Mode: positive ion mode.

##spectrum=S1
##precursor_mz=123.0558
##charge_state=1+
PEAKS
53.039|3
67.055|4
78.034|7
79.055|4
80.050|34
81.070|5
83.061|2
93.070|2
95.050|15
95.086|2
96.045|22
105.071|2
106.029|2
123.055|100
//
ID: [M+H]+ of C6H6N2O. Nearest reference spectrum Nicotinamide, NC(=O)c1cccnc1; the fit is partial, so an isomer is as likely. The spectrum does not separate it from Isonicotinamide (NC(=O)c1ccncc1). Eluted at 438 s.
Peak assignments: 123.055 = precursor | 106.029 = C6H4NO+ (NH3 lost) | 96.045 = C5H6NO+ (HCN lost) | 80.050 = C5H6N+ (HNCO lost) | 78.034 = C5H4N+ (CH3NO lost) | 53.039 = C4H5+ (C2H2N2O lost)

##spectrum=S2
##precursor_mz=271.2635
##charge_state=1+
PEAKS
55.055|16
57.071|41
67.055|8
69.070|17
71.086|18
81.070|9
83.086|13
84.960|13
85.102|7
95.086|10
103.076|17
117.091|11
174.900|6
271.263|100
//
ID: C17H35O2+; most likely C17H34O2 as [M+H]+. No structure assigned. Eluted at 436 s.
Peak assignments: 271.263 = precursor | 117.091 = C6H13O2+ | 103.076 = C5H11O2+ | 95.086 = C7H11+ | 85.102 = C6H13+ | 83.086 = C6H11+ | 81.070 = C6H9+ | 71.086 = C5H11+ | 69.070 = C5H9+ | 67.055 = C5H7+ | 57.071 = C4H9+ | 55.055 = C4H7+
Chance of each structure for C17H34O2 [M+H]+: 19% Methyl hexadecanoate, CCCCCCCCCCCCCCCC(=O)OC | 81% not listed

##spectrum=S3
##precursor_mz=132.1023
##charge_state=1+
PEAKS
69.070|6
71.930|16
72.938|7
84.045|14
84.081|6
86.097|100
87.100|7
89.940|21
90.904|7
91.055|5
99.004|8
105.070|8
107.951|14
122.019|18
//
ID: C6H14NO2+; most likely C6H13NO2 as [M+H]+. No structure assigned. Eluted at 437 s.
Peak assignments: 86.097 = C5H12N+ (CH2O2 lost) | 84.081 = C5H10N+ (CH4O2 lost) | 84.045 = C4H6NO+ (C2H8O lost) | 69.070 = C5H9+ (CH5NO2 lost)
Chance of each structure for C6H13NO2 [M+H]+: 33% Leucine, CC(C)CC(N)C(=O)O | 13% Isoleucine, CCC(C)C(N)C(=O)O | 54% not listed

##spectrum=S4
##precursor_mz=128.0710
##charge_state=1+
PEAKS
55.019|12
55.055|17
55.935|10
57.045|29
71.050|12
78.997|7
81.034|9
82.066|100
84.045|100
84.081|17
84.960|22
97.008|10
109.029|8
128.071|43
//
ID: Composition C6H10NO2+; not identified further. Eluted at 435 s.
Peak assignments: 128.071 = precursor | 84.081 = C5H10N+ (CO2 lost) | 84.045 = C4H6NO+ (C2H4O lost) | 82.066 = C5H8N+ (CH2O2 lost) | 81.034 = C5H5O+ (CH5NO lost) | 71.050 = C4H7O+ (C2H3NO lost) | 55.055 = C4H7+ (C2H3NO2 lost) | 55.019 = C3H3O+ (C3H7NO lost)

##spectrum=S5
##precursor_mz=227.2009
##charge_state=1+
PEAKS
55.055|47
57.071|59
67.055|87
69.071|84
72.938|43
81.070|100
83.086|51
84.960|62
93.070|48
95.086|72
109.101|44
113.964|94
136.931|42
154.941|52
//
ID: C14H27O2+; most likely C14H26O2 as [M+H]+. No structure assigned. Eluted at 434 s.
Peak assignments: 109.101 = C8H13+ | 95.086 = C7H11+ | 93.070 = C7H9+ | 83.086 = C6H11+ | 81.070 = C6H9+ | 69.071 = C5H9+ | 67.055 = C5H7+ | 57.071 = C4H9+ | 55.055 = C4H7+

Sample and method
Organism: Mus musculus
MS platform: Q Exactive Plus
Intestine segment position: A
Time: 10 days of treatment
Treatment: benznidazole
Health: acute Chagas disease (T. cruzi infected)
Material: large intestine tissue
Project: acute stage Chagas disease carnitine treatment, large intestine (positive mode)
